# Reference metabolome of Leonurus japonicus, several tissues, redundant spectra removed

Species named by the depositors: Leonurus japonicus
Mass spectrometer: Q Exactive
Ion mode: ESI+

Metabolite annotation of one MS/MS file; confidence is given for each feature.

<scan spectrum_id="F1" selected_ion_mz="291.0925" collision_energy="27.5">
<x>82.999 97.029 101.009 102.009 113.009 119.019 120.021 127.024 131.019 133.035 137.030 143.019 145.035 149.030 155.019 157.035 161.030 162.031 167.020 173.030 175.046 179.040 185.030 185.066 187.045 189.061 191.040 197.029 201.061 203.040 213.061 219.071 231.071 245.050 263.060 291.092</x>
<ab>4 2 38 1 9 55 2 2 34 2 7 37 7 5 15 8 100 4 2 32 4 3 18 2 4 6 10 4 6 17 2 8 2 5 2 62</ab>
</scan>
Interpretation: Unknown.

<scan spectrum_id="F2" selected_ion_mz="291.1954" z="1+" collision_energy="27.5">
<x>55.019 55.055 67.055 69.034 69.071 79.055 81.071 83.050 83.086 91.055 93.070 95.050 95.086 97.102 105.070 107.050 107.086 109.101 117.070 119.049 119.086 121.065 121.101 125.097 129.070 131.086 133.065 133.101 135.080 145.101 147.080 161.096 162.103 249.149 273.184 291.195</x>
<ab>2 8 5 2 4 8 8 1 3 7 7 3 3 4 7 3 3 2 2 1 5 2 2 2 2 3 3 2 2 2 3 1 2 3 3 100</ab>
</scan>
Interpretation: Composition C18H27O3+; not identified further. Confidence 1.00.
Assigned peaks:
  55.019 = C3H3O+
  55.055 = C4H7+
  67.055 = C5H7+
  69.034 = C4H5O+
  69.071 = C5H9+
  79.055 = C6H7+
  81.071 = C6H9+
  83.050 = C5H7O+
  83.086 = C6H11+
  91.055 = C7H7+
  93.070 = C7H9+ loss of C11H18O3
  95.050 = C6H7O+ loss of C12H20O2
  95.086 = C7H11+ loss of C11H16O3
  97.102 = C7H13+ loss of C11H14O3
  105.070 = C8H9+ loss of C10H18O3
  107.050 = C7H7O+ loss of C11H20O2
  107.086 = C8H11+ loss of C10H16O3
  109.101 = C8H13+ loss of C10H14O3
  117.070 = C9H9+ loss of C9H18O3
  119.049 = C8H7O+ loss of C10H20O2
  119.086 = C9H11+ loss of C9H16O3
  121.065 = C8H9O+ loss of C10H18O2
  121.101 = C9H13+ loss of C9H14O3
  125.097 = C8H13O+ loss of C10H14O2
  129.070 = C10H9+ loss of C8H18O3
  131.086 = C10H11+ loss of C8H16O3
  133.065 = C9H9O+ loss of C9H18O2
  133.101 = C10H13+ loss of C8H14O3
  135.080 = C9H11O+ loss of C9H16O2
  145.101 = C11H13+ loss of C7H14O3
  147.080 = C10H11O+ loss of C8H16O2
  161.096 = C11H13O+ loss of C7H14O2
  162.103 = C11H14O+•
  249.149 = C15H21O3+ loss of C3H6
  273.184 = C18H25O2+ loss of H2O
  291.195 = precursor

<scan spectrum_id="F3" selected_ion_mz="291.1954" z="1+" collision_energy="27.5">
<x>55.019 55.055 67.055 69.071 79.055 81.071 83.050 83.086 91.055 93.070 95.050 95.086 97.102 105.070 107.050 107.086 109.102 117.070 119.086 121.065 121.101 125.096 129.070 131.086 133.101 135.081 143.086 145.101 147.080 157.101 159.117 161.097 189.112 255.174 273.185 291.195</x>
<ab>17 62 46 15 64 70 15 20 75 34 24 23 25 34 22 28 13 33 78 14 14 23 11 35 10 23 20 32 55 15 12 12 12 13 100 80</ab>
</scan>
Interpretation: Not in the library, but it fragments like FA 18:4;O offset by -2.0157 = -H2. Likely C18H26O3, observed as [M+H]+. Suggests two fewer hydrogens (one more ring or double bond). The formula is firmer than the structure.
Assigned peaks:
  55.019 = C3H3O+
  55.055 = C4H7+
  67.055 = C5H7+
  69.071 = C5H9+
  79.055 = C6H7+
  81.071 = C6H9+
  83.050 = C5H7O+
  83.086 = C6H11+
  91.055 = C7H7+
  93.070 = C7H9+ loss of C11H18O3
  95.050 = C6H7O+ loss of C12H20O2
  95.086 = C7H11+ loss of C11H16O3
  97.102 = C7H13+ loss of C11H14O3
  105.070 = C8H9+ loss of C10H18O3
  107.050 = C7H7O+ loss of C11H20O2
  107.086 = C8H11+ loss of C10H16O3
  109.102 = C8H13+ loss of C10H14O3
  117.070 = C9H9+ loss of C9H18O3
  119.086 = C9H11+ loss of C9H16O3
  121.065 = C8H9O+ loss of C10H18O2
  121.101 = C9H13+ loss of C9H14O3
  125.096 = C8H13O+ loss of C10H14O2
  129.070 = C10H9+ loss of C8H18O3
  131.086 = C10H11+ loss of C8H16O3
  133.101 = C10H13+ loss of C8H14O3
  135.081 = C9H11O+ loss of C9H16O2
  143.086 = C11H11+ loss of C7H16O3
  145.101 = C11H13+ loss of C7H14O3
  147.080 = C10H11O+ loss of C8H16O2
  157.101 = C12H13+ loss of C6H14O3
  159.117 = C12H15+ loss of C6H12O3
  161.097 = C11H13O+ loss of C7H14O2
  255.174 = C18H23O+ loss of 2 H2O
  273.185 = C18H25O2+ loss of H2O
  291.195 = precursor

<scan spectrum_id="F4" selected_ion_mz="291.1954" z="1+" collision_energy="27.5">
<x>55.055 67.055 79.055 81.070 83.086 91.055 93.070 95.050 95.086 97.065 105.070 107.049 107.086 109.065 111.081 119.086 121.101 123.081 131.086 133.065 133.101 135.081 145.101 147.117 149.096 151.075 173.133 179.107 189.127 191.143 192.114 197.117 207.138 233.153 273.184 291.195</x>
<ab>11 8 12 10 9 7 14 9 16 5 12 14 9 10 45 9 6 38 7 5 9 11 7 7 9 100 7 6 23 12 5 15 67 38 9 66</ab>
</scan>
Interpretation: Composition C18H27O3+; not identified further. Confidence 0.99.
Assigned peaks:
  55.055 = C4H7+
  67.055 = C5H7+
  79.055 = C6H7+
  81.070 = C6H9+
  83.086 = C6H11+
  91.055 = C7H7+
  93.070 = C7H9+ loss of C11H18O3
  95.050 = C6H7O+ loss of C12H20O2
  95.086 = C7H11+ loss of C11H16O3
  97.065 = C6H9O+ loss of C12H18O2
  105.070 = C8H9+ loss of C10H18O3
  107.049 = C7H7O+ loss of C11H20O2
  107.086 = C8H11+ loss of C10H16O3
  109.065 = C7H9O+ loss of C11H18O2
  111.081 = C7H11O+ loss of C11H16O2
  119.086 = C9H11+ loss of C9H16O3
  121.101 = C9H13+ loss of C9H14O3
  123.081 = C8H11O+ loss of C10H16O2
  131.086 = C10H11+ loss of C8H16O3
  133.065 = C9H9O+ loss of C9H18O2
  133.101 = C10H13+ loss of C8H14O3
  135.081 = C9H11O+ loss of C9H16O2
  145.101 = C11H13+ loss of C7H14O3
  147.117 = C11H15+ loss of C7H12O3
  149.096 = C10H13O+ loss of C8H14O2
  151.075 = C9H11O2+ loss of C9H16O
  173.133 = C13H17+ loss of C5H10O3
  179.107 = C11H15O2+ loss of C7H12O
  189.127 = C13H17O+ loss of C5H10O2
  191.143 = C13H19O+ loss of C5H8O2
  197.117 = C11H17O3+ loss of C7H10
  207.138 = C13H19O2+ loss of C5H8O
  233.153 = C15H21O2+ loss of C3H6O
  273.184 = C18H25O2+ loss of H2O
  291.195 = precursor

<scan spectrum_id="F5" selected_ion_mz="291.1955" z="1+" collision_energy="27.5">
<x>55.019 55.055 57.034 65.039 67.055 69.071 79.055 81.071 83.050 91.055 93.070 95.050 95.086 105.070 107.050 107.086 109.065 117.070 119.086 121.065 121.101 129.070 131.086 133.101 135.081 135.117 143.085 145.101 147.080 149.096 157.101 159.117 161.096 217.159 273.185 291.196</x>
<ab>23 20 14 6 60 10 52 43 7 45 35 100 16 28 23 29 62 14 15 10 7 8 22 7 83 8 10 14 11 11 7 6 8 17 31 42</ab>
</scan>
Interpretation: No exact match. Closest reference: FA 18:3;O2 ([M+H-H2O]+ 293.2111), shifted by -2.0157 (-H2). Ion formula C18H27O3+. Treat the relationship as a lead only.
Assigned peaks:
  55.019 = C3H3O+
  55.055 = C4H7+
  57.034 = C3H5O+
  65.039 = C5H5+
  67.055 = C5H7+
  69.071 = C5H9+
  79.055 = C6H7+
  81.071 = C6H9+
  83.050 = C5H7O+
  91.055 = C7H7+
  93.070 = C7H9+ loss of C11H18O3
  95.050 = C6H7O+ loss of C12H20O2
  95.086 = C7H11+ loss of C11H16O3
  105.070 = C8H9+ loss of C10H18O3
  107.050 = C7H7O+ loss of C11H20O2
  107.086 = C8H11+ loss of C10H16O3
  109.065 = C7H9O+ loss of C11H18O2
  117.070 = C9H9+ loss of C9H18O3
  119.086 = C9H11+ loss of C9H16O3
  121.065 = C8H9O+ loss of C10H18O2
  121.101 = C9H13+ loss of C9H14O3
  129.070 = C10H9+ loss of C8H18O3
  131.086 = C10H11+ loss of C8H16O3
  133.101 = C10H13+ loss of C8H14O3
  135.081 = C9H11O+ loss of C9H16O2
  135.117 = C10H15+ loss of C8H12O3
  143.085 = C11H11+ loss of C7H16O3
  145.101 = C11H13+ loss of C7H14O3
  147.080 = C10H11O+ loss of C8H16O2
  149.096 = C10H13O+ loss of C8H14O2
  157.101 = C12H13+ loss of C6H14O3
  159.117 = C12H15+ loss of C6H12O3
  161.096 = C11H13O+ loss of C7H14O2
  273.185 = C18H25O2+ loss of H2O
  291.196 = precursor

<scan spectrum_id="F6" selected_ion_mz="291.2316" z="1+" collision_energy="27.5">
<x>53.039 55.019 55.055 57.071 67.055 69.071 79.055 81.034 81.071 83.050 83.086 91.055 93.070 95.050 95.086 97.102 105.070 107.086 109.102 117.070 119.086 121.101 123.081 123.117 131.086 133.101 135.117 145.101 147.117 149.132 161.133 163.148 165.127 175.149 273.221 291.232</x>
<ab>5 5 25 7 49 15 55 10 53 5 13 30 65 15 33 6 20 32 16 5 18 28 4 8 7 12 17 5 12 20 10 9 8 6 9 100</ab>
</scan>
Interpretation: Composition C19H31O2+; not identified further. Likely class: Fatty Acyls. Confidence 1.00.
Assigned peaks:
  53.039 = C4H5+
  55.019 = C3H3O+
  55.055 = C4H7+
  57.071 = C4H9+
  67.055 = C5H7+
  69.071 = C5H9+
  79.055 = C6H7+
  81.034 = C5H5O+
  81.071 = C6H9+
  83.050 = C5H7O+
  83.086 = C6H11+
  91.055 = C7H7+
  93.070 = C7H9+ loss of C12H22O2
  95.050 = C6H7O+ loss of C13H24O
  95.086 = C7H11+ loss of C12H20O2
  97.102 = C7H13+ loss of C12H18O2
  105.070 = C8H9+ loss of C11H22O2
  107.086 = C8H11+ loss of C11H20O2
  109.102 = C8H13+ loss of C11H18O2
  117.070 = C9H9+ loss of C10H22O2
  119.086 = C9H11+ loss of C10H20O2
  121.101 = C9H13+ loss of C10H18O2
  123.081 = C8H11O+ loss of C11H20O
  123.117 = C9H15+ loss of C10H16O2
  131.086 = C10H11+ loss of C9H20O2
  133.101 = C10H13+ loss of C9H18O2
  135.117 = C10H15+ loss of C9H16O2
  145.101 = C11H13+ loss of C8H18O2
  147.117 = C11H15+ loss of C8H16O2
  149.132 = C11H17+ loss of C8H14O2
  161.133 = C12H17+ loss of C7H14O2
  163.148 = C12H19+ loss of C7H12O2
  165.127 = C11H17O+ loss of C8H14O
  175.149 = C13H19+ loss of C6H12O2
  291.232 = precursor

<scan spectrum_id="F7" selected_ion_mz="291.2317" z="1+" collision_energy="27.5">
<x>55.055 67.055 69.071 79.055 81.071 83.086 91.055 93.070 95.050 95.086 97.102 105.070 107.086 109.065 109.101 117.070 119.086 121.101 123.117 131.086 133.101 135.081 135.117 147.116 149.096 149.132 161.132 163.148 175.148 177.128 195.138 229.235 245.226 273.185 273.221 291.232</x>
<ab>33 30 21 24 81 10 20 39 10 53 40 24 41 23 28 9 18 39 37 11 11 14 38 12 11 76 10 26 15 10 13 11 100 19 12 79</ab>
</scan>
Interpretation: Composition C19H31O2+; not identified further. Confidence 1.00.
Assigned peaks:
  55.055 = C4H7+
  67.055 = C5H7+
  69.071 = C5H9+
  79.055 = C6H7+
  81.071 = C6H9+
  83.086 = C6H11+
  91.055 = C7H7+
  93.070 = C7H9+ loss of C12H22O2
  95.050 = C6H7O+ loss of C13H24O
  95.086 = C7H11+ loss of C12H20O2
  97.102 = C7H13+ loss of C12H18O2
  105.070 = C8H9+ loss of C11H22O2
  107.086 = C8H11+ loss of C11H20O2
  109.065 = C7H9O+ loss of C12H22O
  109.101 = C8H13+ loss of C11H18O2
  117.070 = C9H9+ loss of C10H22O2
  119.086 = C9H11+ loss of C10H20O2
  121.101 = C9H13+ loss of C10H18O2
  123.117 = C9H15+ loss of C10H16O2
  131.086 = C10H11+ loss of C9H20O2
  133.101 = C10H13+ loss of C9H18O2
  135.081 = C9H11O+ loss of C10H20O
  135.117 = C10H15+ loss of C9H16O2
  147.116 = C11H15+ loss of C8H16O2
  149.096 = C10H13O+ loss of C9H18O
  149.132 = C11H17+ loss of C8H14O2
  161.132 = C12H17+ loss of C7H14O2
  163.148 = C12H19+ loss of C7H12O2
  175.148 = C13H19+ loss of C6H12O2
  177.128 = C12H17O+ loss of C7H14O
  195.138 = C12H19O2+ loss of C7H12
  245.226 = C18H29+ loss of CH2O2
  273.221 = C19H29O+ loss of H2O
  291.232 = precursor

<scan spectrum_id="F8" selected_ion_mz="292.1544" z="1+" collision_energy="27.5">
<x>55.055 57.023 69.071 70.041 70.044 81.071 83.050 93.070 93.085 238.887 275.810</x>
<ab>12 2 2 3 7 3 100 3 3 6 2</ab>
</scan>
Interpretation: Composition C16H22NO4+; not identified further. Confidence 0.95.
Assigned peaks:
  55.055 = C4H7+
  83.050 = C5H7O+

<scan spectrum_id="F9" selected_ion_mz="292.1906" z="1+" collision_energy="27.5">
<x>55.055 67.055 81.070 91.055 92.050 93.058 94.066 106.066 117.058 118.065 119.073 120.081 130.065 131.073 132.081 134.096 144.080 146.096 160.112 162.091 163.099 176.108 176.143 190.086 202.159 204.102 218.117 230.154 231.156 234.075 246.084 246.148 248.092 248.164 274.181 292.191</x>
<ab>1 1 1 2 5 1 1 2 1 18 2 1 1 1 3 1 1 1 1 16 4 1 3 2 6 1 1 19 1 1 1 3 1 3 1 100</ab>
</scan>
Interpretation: Likely formula C17H25NO3 ([M+H]+, ion C17H26NO3+). Confidence 0.75.
Assigned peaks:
  55.055 = C4H7+
  91.055 = C7H7+
  92.050 = C6H6N+
  94.066 = C6H8N+ loss of C11H18O3
  106.066 = C7H8N+ loss of C10H18O3
  118.065 = C8H8N+ loss of C9H18O3
  119.073 = C8H9N+•
  120.081 = C8H10N+ loss of C9H16O3
  130.065 = C9H8N+ loss of C8H18O3
  132.081 = C9H10N+ loss of C8H16O3
  144.080 = C10H10N+ loss of C7H16O3
  146.096 = C10H12N+ loss of C7H14O3
  162.091 = C10H12NO+ loss of C7H14O2
  163.099 = C10H13NO+•
  176.143 = C12H18N+ loss of C5H8O3
  190.086 = C11H12NO2+ loss of C6H14O
  202.159 = C14H20N+ loss of C3H6O3
  218.117 = C13H16NO2+ loss of C4H10O
  230.154 = C15H20NO+ loss of C2H6O2
  246.148 = C15H20NO2+ loss of C2H6O
  248.164 = C15H22NO2+ loss of C2H4O
  274.181 = C17H24NO2+ loss of H2O
  292.191 = precursor

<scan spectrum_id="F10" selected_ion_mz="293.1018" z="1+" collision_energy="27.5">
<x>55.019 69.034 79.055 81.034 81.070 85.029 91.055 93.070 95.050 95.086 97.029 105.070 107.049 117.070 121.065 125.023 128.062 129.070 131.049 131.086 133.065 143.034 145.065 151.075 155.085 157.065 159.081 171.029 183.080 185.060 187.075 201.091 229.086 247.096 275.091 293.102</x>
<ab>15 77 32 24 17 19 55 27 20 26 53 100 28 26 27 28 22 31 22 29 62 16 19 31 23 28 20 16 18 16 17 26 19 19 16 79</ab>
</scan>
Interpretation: Composition C15H17O6+; not identified further. Confidence 0.99.
Assigned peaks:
  55.019 = C3H3O+
  69.034 = C4H5O+
  79.055 = C6H7+
  81.034 = C5H5O+
  81.070 = C6H9+
  85.029 = C4H5O2+
  91.055 = C7H7+
  93.070 = C7H9+
  95.050 = C6H7O+ loss of C9H10O5
  95.086 = C7H11+ loss of C8H6O6
  97.029 = C5H5O2+ loss of C10H12O4
  105.070 = C8H9+ loss of C7H8O6
  107.049 = C7H7O+ loss of C8H10O5
  117.070 = C9H9+ loss of C6H8O6
  121.065 = C8H9O+ loss of C7H8O5
  125.023 = C6H5O3+ loss of C9H12O3
  128.062 = C10H8+•
  129.070 = C10H9+ loss of C5H8O6
  131.049 = C9H7O+ loss of C6H10O5
  131.086 = C10H11+ loss of C5H6O6
  133.065 = C9H9O+ loss of C6H8O5
  143.034 = C6H7O4+ loss of C9H10O2
  145.065 = C10H9O+ loss of C5H8O5
  151.075 = C9H11O2+ loss of C6H6O4
  155.085 = C12H11+ loss of C3H6O6
  157.065 = C11H9O+ loss of C4H8O5
  159.081 = C11H11O+ loss of C4H6O5
  171.029 = C7H7O5+ loss of C8H10O
  183.080 = C13H11O+ loss of C2H6O5
  185.060 = C12H9O2+ loss of C3H8O4
  187.075 = C12H11O2+ loss of C3H6O4
  201.091 = C13H13O2+ loss of C2H4O4
  229.086 = C14H13O3+ loss of CH2O2 + H2O
  247.096 = C14H15O4+ loss of CH2O2
  293.102 = precursor

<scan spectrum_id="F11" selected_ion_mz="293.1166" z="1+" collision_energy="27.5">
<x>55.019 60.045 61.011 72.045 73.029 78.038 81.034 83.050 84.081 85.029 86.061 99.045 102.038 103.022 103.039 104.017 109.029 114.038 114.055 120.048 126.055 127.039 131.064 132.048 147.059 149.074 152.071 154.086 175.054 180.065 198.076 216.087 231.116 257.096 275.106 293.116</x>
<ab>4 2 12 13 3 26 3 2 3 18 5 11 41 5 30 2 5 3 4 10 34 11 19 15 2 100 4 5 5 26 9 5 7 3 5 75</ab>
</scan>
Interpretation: Composition C11H21N2O5S+; not identified further. Confidence 0.91.
Assigned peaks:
  55.019 = C3H3O+
  61.011 = C2H5S+
  72.045 = C3H6NO+
  78.038 = C2H8NS+
  85.029 = C4H5O2+
  86.061 = C4H8NO+
  99.045 = C5H7O2+ loss of C6H14N2O3S
  102.038 = C4H8NS+ loss of C7H13NO5
  103.022 = C4H7OS+ loss of C7H14N2O4
  103.039 = C4H7O3+ loss of C7H14N2O2S
  109.029 = C6H5O2+ loss of C5H16N2O3S
  120.048 = C4H10NOS+ loss of C7H11NO4
  126.055 = C6H8NO2+ loss of C5H13NO3S
  127.039 = C6H7O3+ loss of C5H14N2O2S
  131.064 = C5H11N2S+ loss of C6H10O5
  132.048 = C5H10NOS+ loss of C6H11NO4
  149.074 = C5H13N2OS+ loss of C6H8O4
  152.071 = C8H10NO2+ loss of C3H11NO3S
  154.086 = C8H12NO2+ loss of C3H9NO3S
  175.054 = C6H11N2O2S+ loss of C5H10O3
  180.065 = C9H10NO3+ loss of C2H11NO2S
  198.076 = C9H12NO4+ loss of C2H9NOS
  216.087 = C9H14NO5+ loss of C2H7NS
  231.116 = C10H19N2O2S+ loss of CH2O3
  275.106 = C11H19N2O4S+ loss of H2O
  293.116 = precursor

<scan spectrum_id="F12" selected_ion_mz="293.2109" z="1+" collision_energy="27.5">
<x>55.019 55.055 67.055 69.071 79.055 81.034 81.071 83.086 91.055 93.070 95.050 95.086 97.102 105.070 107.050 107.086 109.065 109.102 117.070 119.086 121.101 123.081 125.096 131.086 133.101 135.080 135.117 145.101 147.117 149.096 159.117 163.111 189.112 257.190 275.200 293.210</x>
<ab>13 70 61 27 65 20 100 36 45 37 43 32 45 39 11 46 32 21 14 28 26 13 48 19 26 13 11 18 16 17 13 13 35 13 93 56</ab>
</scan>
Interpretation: Composition C18H29O3+; not identified further. Likely class: Fatty Acyls. Confidence 1.00.
Assigned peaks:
  55.019 = C3H3O+
  55.055 = C4H7+
  67.055 = C5H7+
  69.071 = C5H9+
  79.055 = C6H7+
  81.034 = C5H5O+
  81.071 = C6H9+
  83.086 = C6H11+
  91.055 = C7H7+
  93.070 = C7H9+
  95.050 = C6H7O+ loss of C12H22O2
  95.086 = C7H11+ loss of C11H18O3
  97.102 = C7H13+ loss of C11H16O3
  105.070 = C8H9+ loss of C10H20O3
  107.050 = C7H7O+ loss of C11H22O2
  107.086 = C8H11+ loss of C10H18O3
  109.065 = C7H9O+ loss of C11H20O2
  109.102 = C8H13+ loss of C10H16O3
  117.070 = C9H9+ loss of C9H20O3
  119.086 = C9H11+ loss of C9H18O3
  121.101 = C9H13+ loss of C9H16O3
  123.081 = C8H11O+ loss of C10H18O2
  125.096 = C8H13O+ loss of C10H16O2
  131.086 = C10H11+ loss of C8H18O3
  133.101 = C10H13+ loss of C8H16O3
  135.080 = C9H11O+ loss of C9H18O2
  135.117 = C10H15+ loss of C8H14O3
  145.101 = C11H13+ loss of C7H16O3
  147.117 = C11H15+ loss of C7H14O3
  149.096 = C10H13O+ loss of C8H16O2
  159.117 = C12H15+ loss of C6H14O3
  163.111 = C11H15O+ loss of C7H14O2
  257.190 = C18H25O+ loss of 2 H2O
  275.200 = C18H27O2+ loss of H2O
  293.210 = precursor

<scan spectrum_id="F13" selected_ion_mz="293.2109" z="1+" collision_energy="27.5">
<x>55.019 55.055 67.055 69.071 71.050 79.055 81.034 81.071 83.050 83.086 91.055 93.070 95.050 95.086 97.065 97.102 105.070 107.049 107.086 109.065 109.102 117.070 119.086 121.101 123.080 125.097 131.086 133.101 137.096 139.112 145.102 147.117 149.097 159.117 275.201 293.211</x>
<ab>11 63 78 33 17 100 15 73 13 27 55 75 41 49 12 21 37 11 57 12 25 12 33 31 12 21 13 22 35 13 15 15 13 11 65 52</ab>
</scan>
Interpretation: Composition C18H29O3+; not identified further. Likely class: Fatty Acyls. Confidence 1.00.
Assigned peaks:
  55.019 = C3H3O+
  55.055 = C4H7+
  67.055 = C5H7+
  69.071 = C5H9+
  71.050 = C4H7O+
  79.055 = C6H7+
  81.034 = C5H5O+
  81.071 = C6H9+
  83.050 = C5H7O+
  83.086 = C6H11+
  91.055 = C7H7+
  93.070 = C7H9+
  95.050 = C6H7O+ loss of C12H22O2
  95.086 = C7H11+ loss of C11H18O3
  97.065 = C6H9O+ loss of C12H20O2
  97.102 = C7H13+ loss of C11H16O3
  105.070 = C8H9+ loss of C10H20O3
  107.049 = C7H7O+ loss of C11H22O2
  107.086 = C8H11+ loss of C10H18O3
  109.065 = C7H9O+ loss of C11H20O2
  109.102 = C8H13+ loss of C10H16O3
  117.070 = C9H9+ loss of C9H20O3
  119.086 = C9H11+ loss of C9H18O3
  121.101 = C9H13+ loss of C9H16O3
  123.080 = C8H11O+ loss of C10H18O2
  125.097 = C8H13O+ loss of C10H16O2
  131.086 = C10H11+ loss of C8H18O3
  133.101 = C10H13+ loss of C8H16O3
  137.096 = C9H13O+ loss of C9H16O2
  139.112 = C9H15O+ loss of C9H14O2
  145.102 = C11H13+ loss of C7H16O3
  147.117 = C11H15+ loss of C7H14O3
  149.097 = C10H13O+ loss of C8H16O2
  159.117 = C12H15+ loss of C6H14O3
  275.201 = C18H27O2+ loss of H2O
  293.211 = precursor

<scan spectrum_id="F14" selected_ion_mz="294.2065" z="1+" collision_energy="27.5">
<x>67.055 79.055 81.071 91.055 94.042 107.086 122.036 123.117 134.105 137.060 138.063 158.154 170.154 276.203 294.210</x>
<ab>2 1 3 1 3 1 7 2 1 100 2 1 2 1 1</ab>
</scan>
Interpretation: Composition C17H28NO3+; not identified further. Likely class: Phenols. Confidence 1.00.
Assigned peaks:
  137.060 = C8H9O2+ loss of C9H19NO
  294.210 = precursor

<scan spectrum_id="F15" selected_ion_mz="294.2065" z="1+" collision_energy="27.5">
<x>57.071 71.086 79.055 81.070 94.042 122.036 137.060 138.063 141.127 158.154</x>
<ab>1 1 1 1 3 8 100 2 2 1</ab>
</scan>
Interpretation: Composition C17H28NO3+; not identified further. Likely class: Phenols. Confidence 1.00.
Assigned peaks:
  137.060 = C8H9O2+ loss of C9H19NO

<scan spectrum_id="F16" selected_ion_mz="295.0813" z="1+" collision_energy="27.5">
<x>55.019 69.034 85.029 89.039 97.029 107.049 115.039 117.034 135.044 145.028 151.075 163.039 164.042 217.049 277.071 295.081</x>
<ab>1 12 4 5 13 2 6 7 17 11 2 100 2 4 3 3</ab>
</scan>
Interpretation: Composition C14H15O7+; not identified further. Likely class: Cinnamic acids and derivatives. Confidence 1.00.
Assigned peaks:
  69.034 = C4H5O+
  89.039 = C7H5+
  97.029 = C5H5O2+ loss of C9H10O5
  115.039 = C5H7O3+ loss of C9H8O4
  117.034 = C8H5O+ loss of C6H10O6
  135.044 = C8H7O2+ loss of C6H8O5
  145.028 = C9H5O2+ loss of C5H10O5
  163.039 = C9H7O3+ loss of C5H8O4
  295.081 = precursor

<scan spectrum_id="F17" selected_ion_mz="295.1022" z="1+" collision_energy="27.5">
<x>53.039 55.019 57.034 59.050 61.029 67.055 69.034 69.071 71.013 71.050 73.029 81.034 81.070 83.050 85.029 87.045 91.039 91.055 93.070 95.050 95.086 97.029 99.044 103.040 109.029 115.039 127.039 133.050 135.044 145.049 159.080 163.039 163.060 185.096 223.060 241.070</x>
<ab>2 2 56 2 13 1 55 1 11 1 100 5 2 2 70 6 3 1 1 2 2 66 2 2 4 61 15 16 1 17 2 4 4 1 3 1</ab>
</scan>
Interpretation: Composition C11H19O9+; not identified further. Confidence 1.00.
Assigned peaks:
  57.034 = C3H5O+
  61.029 = C2H5O2+
  69.034 = C4H5O+
  71.013 = C3H3O2+
  73.029 = C3H5O2+
  81.034 = C5H5O+
  85.029 = C4H5O2+
  87.045 = C4H7O2+
  97.029 = C5H5O2+ loss of C6H14O7
  109.029 = C6H5O2+ loss of C5H14O7
  115.039 = C5H7O3+ loss of C6H12O6
  127.039 = C6H7O3+ loss of C5H12O6
  133.050 = C5H9O4+ loss of C6H10O5
  145.049 = C6H9O4+ loss of C5H10O5
Chance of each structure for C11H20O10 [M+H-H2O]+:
  Vicianose, OC1COC(OCC2OC(O)C(O)C(O)C2O)C(O)C1O 15%
  O=CC(O)C(O)C(O)COC1OC(CO)C(O)C(O)C1O 3%
  not listed 82%

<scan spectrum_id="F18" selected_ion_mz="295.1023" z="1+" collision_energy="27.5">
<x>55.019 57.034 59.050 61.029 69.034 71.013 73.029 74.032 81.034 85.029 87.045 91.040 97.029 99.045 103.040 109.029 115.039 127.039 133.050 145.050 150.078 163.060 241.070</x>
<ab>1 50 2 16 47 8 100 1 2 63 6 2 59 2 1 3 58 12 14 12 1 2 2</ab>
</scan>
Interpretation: Composition C11H19O9+; not identified further. Confidence 1.00.
Assigned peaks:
  57.034 = C3H5O+
  61.029 = C2H5O2+
  69.034 = C4H5O+
  71.013 = C3H3O2+
  73.029 = C3H5O2+
  85.029 = C4H5O2+
  87.045 = C4H7O2+
  97.029 = C5H5O2+ loss of C6H14O7
  115.039 = C5H7O3+ loss of C6H12O6
  127.039 = C6H7O3+ loss of C5H12O6
  133.050 = C5H9O4+ loss of C6H10O5
  145.050 = C6H9O4+ loss of C5H10O5
